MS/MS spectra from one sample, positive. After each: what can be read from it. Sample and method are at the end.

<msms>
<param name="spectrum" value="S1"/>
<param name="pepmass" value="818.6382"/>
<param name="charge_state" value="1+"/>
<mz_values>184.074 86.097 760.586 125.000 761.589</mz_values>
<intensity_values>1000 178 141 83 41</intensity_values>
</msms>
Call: No annotation. RT 538 s.

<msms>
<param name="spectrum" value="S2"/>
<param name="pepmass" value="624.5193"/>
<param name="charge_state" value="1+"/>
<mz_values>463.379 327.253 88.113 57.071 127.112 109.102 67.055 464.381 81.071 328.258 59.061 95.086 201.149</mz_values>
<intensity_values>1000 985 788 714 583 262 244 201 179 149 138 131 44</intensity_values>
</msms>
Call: The ion is C37H70NO6+. Likely class: Glycerolipids. (p = 0.99). RT 567 s.

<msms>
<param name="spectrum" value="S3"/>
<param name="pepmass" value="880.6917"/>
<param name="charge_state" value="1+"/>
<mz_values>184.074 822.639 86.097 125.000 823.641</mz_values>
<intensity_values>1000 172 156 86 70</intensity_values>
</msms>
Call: No confident match or formula. RT 590 s.

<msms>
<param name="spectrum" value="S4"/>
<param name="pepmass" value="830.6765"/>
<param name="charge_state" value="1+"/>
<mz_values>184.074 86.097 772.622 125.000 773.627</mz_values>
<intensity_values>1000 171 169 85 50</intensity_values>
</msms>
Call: Unknown. RT 607 s.

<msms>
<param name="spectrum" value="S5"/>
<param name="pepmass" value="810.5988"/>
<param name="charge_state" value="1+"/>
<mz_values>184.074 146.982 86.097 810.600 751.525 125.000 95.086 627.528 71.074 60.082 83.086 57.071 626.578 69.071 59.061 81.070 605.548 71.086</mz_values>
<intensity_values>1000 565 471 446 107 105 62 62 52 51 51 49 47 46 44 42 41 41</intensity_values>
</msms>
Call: The ion is C46H85NO8P+. Likely class: Glycerophospholipids. (p = 0.99). RT 614 s.

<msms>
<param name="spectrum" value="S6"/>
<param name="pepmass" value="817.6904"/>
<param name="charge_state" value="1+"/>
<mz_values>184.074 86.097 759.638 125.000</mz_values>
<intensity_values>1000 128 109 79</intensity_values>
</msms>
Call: Unassigned. RT 614 s.

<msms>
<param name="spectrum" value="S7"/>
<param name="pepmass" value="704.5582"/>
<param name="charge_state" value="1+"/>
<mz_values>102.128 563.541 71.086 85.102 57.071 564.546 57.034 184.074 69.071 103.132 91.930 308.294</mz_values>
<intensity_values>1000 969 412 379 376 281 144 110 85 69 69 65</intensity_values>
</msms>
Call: The ion is C39H79NO7P+. Likely class: Glycerophospholipids. (p = 0.97). RT 617 s.

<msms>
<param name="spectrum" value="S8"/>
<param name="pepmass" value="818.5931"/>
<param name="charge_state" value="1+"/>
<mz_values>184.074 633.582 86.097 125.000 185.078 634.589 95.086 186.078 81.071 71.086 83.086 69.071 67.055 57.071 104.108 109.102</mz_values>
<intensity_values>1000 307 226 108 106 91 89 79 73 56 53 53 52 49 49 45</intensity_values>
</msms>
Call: Level 3: PS 38:1 | C44H84NO10P | [M+H]+. Only the total of carbons and double bonds is known. RT 624 s.

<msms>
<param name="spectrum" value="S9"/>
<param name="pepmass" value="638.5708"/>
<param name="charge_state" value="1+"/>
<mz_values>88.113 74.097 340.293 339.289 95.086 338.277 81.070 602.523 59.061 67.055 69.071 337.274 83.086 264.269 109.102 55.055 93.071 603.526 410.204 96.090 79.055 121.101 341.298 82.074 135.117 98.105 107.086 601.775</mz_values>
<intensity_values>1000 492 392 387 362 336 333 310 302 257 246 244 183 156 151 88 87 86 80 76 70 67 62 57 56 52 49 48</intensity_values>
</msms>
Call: The ion is C39H76NO5+. Likely class: Glycerolipids. (p = 0.95). RT 630 s.

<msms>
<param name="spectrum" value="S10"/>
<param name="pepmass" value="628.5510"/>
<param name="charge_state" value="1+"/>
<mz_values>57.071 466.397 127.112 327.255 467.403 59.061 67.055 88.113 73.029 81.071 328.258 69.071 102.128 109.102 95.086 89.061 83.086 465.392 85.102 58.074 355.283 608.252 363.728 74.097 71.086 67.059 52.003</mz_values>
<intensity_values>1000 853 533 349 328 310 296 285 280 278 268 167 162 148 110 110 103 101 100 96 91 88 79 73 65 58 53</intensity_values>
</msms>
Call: The ion is C37H74NO6+. Likely class: Glycerolipids. (p = 1.00). RT 633 s.

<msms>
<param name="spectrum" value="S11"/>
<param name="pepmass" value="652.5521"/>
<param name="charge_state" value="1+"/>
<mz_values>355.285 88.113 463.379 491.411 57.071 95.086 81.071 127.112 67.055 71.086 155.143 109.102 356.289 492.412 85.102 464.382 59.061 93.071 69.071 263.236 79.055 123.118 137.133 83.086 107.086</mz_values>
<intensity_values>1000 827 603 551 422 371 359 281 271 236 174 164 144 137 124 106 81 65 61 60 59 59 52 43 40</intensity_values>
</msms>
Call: The ion is C39H74NO6+. Likely class: Glycerolipids. (p = 0.99). RT 641 s.

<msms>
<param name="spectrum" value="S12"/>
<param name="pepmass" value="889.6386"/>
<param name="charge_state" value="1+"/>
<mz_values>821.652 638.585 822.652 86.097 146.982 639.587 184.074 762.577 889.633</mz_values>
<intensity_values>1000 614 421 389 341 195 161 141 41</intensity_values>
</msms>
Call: No annotation. RT 646 s.

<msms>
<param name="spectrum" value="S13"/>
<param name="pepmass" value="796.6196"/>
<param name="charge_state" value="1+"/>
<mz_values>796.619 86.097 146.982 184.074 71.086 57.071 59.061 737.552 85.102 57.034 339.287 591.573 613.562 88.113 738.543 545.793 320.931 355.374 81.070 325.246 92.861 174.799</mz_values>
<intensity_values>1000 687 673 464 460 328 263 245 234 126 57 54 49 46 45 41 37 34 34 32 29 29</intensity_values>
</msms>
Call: [M+Na]+ of PC O-36:1, C44H88NO7P. This ion alone may not settle the call. (p = 0.92). RT 647 s.

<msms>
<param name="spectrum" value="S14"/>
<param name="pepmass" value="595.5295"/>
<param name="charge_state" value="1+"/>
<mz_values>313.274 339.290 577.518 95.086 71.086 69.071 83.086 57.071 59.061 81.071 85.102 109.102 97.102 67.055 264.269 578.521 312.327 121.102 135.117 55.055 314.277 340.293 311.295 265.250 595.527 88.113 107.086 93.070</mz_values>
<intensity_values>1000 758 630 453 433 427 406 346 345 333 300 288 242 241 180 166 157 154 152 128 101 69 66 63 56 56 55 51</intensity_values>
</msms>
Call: Likely formula C37H70O5 ([M+H]+, ion C37H71O5+). Likely class: Glycerolipids. (p = 0.97). RT 657 s.

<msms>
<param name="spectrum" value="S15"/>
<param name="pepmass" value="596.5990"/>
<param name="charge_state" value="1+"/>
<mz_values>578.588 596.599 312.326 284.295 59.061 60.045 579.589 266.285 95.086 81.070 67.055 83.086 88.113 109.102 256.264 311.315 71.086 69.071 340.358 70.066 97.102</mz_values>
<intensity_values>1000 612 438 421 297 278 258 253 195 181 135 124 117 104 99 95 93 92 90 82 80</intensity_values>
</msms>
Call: Likely formula C38H77NO3 ([M+H]+, ion C38H78NO3+). Likely class: Sphingolipids. (p = 0.97). RT 672 s.

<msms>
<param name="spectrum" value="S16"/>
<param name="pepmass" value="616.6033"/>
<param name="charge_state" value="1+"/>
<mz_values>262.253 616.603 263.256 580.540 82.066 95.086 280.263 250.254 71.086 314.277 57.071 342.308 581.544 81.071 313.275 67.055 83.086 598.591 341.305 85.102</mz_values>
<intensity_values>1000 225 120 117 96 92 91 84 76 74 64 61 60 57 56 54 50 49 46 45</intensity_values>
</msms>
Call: The ion is C41H78NO2+. (p = 0.99). RT 678 s.

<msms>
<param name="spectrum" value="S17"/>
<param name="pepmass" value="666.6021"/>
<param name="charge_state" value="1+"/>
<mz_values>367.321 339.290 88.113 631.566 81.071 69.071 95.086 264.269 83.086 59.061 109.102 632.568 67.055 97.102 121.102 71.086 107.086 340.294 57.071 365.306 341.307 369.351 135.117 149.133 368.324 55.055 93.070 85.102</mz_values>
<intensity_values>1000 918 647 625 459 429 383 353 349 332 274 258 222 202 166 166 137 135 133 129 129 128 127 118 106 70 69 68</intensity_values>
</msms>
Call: The ion is C41H80NO5+. Likely class: Glycerolipids. (p = 0.99). RT 682 s.

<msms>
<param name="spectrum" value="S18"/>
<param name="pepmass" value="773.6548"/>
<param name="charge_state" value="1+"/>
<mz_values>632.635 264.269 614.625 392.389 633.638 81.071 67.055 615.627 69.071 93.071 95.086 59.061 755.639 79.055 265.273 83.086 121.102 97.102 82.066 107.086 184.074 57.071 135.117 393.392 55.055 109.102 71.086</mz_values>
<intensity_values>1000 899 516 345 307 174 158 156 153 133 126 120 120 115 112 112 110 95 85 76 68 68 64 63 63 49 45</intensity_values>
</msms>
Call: The ion is C44H90N2O6P+. Likely class: Organic phosphoric acids and derivatives. (p = 0.99). RT 684 s.

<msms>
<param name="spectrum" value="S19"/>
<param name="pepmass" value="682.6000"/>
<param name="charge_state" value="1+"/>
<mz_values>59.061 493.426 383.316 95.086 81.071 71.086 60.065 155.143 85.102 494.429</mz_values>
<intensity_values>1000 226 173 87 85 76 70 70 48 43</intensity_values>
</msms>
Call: triacylglycerol; TG 38:1; C41H76O6; [M+NH4]+. Sum composition; the individual chains are not resolved. RT 686 s.

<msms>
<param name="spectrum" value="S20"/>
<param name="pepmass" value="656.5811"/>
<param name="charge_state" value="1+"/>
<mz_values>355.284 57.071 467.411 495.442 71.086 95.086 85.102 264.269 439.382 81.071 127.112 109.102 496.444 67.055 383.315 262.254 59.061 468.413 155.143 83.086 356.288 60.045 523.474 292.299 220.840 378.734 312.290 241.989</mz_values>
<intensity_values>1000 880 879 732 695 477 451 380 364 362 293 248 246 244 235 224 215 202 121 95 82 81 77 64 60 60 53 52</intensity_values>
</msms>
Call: The ion is C39H78NO6+. Likely class: Glycerolipids. (p = 1.00). RT 687 s.

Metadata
Species: Homo sapiens
Material: plasma
Extract: chloroform/methanol (2:1)
Project: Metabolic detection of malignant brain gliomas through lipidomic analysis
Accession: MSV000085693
